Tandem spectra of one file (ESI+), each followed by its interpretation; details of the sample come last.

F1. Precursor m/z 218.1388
95.086 | 105 [C7H11+]
97.065 | 258 [C6H9O+]
113.096 | 122 [C7H13O+]
115.075 | 51 [C6H11O2+]
143.070 | 40 [C7H11O3+ loss of C3H9NO]
151.075 | 45 [C9H11O2+ loss of CH9NO2]
155.107 | 999 [C9H15O2+ loss of CH5NO2]
201.112 | 122 [C10H17O4+ loss of NH3]
ID: Composition C10H20NO4+; not identified further. Estimated probability 1.00. Retention time: 4.5 min.

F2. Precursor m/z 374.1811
80.050 | 743
101.060 | 769 [C5H9O2+]
172.097 | 822 [C8H14NO3+]
216.123 | 757 [C10H18NO4+]
261.112 | 497 [C15H17O4+]
279.087 | 483 [C14H15O6+ loss of C3H13NO2]
279.123 | 459 [C15H19O5+ loss of C2H9NO3]
293.102 | 580 [C15H17O6+ loss of C2H11NO2]
293.139 | 564 [C16H21O5+ loss of CH7NO3]
307.118 | 457 [C16H19O6+ loss of CH9NO2]
311.113 | 607 [C15H19O7+ loss of C2H9NO]
321.134 | 863 [C17H21O6+ loss of 2 H2O + NH3]
339.107 | 928
339.145 | 999 [C17H23O7+ loss of H2O + NH3]
ID: Composition C17H28NO8+; not identified further. Estimated probability 0.98. Retention time: 4.5 min.

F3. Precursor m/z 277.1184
130.065 | 95 [C9H8N+]
130.086 | 39
157.076 | 999 [C10H9N2+]
158.060 | 118 [C10H8NO+]
175.087 | 299 [C10H11N2O+]
199.087 | 47 [C12H11N2O+ loss of C2H6O3]
217.098 | 455 [C12H13N2O2+ loss of C2H4O2]
218.082 | 28
232.133 | 37
235.108 | 140 [C12H15N2O3+ loss of C2H2O]
245.056 | 27
245.093 | 92 [C13H13N2O3+ loss of CH4O]
259.108 | 117 [C14H15N2O3+ loss of H2O]
277.119 | 153 [C14H17N2O4+ (precursor)]
ID: C14H17N2O4+; most likely C14H16N2O4 as [M+H]+. No structure assigned. Estimated probability 0.89. Retention time: 4.5 min.
Candidates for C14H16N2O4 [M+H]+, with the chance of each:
- COC(=O)C1CC2(O)c3ccccc3NC2N1C(C)=O (0.14)
- COC(=O)C(Cc1c(O)[nH]c2ccccc12)NC(C)=O (0.05)
- methyl 2-acetamido-3-(1-hydroxyindol-3-yl)propanoate, COC(=O)C(Cc1cn(O)c2ccccc12)NC(C)=O (0.04)
- not listed (0.77)

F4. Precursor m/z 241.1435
85.029 | 169 [C4H5O2+]
101.023 | 785 [C4H5O3+]
107.086 | 132 [C8H11+]
109.065 | 119 [C7H9O+]
121.065 | 123 [C8H9O+]
121.101 | 140 [C9H13+]
123.117 | 344 [C9H15+]
163.075 | 100 [C10H11O2+ loss of C3H10O2]
165.091 | 212 [C10H13O2+ loss of C3H8O2]
167.070 | 115 [C9H11O3+ loss of C4H10O]
181.086 | 136 [C10H13O3+ loss of C3H8O]
209.079 | 104
223.133 | 999 [C13H19O3+ loss of H2O]
241.144 | 464 [C13H21O4+ (precursor)]
ID: C13H21O4+; most likely C13H20O4 as [M+H]+. No structure assigned. Estimated probability 0.95. Retention time: 4.6 min.

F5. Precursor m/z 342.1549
89.060 | 449 [C4H9O2+]
238.108 | 814 [C12H16NO4+]
247.097 | 415 [C14H15O4+ loss of C2H9NO3]
261.113 | 534 [C15H17O4+ loss of CH7NO3]
279.123 | 463 [C15H19O5+ loss of CH5NO2]
289.108 | 403 [C16H17O5+ loss of 2 H2O + NH3]
292.119 | 581 [C15H18NO5+ loss of CH6O2]
307.118 | 999 [C16H19O6+ loss of H2O + NH3]
307.155 | 383
310.129 | 541 [C15H20NO6+ loss of CH4O]
310.166 | 450
324.145 | 450 [C16H22NO6+ loss of H2O]
325.130 | 873
342.157 | 427 [C16H24NO7+ (precursor)]
ID: Composition C16H24NO7+; not identified further. Estimated probability 1.00. Retention time: 4.6 min.

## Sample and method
Mass spectrometer: Q Exactive
Study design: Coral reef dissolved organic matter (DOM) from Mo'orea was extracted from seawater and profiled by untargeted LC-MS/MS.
Sample: method: Q Exactive LC-MS/MS, PPL extract; run type: standard
Dataset: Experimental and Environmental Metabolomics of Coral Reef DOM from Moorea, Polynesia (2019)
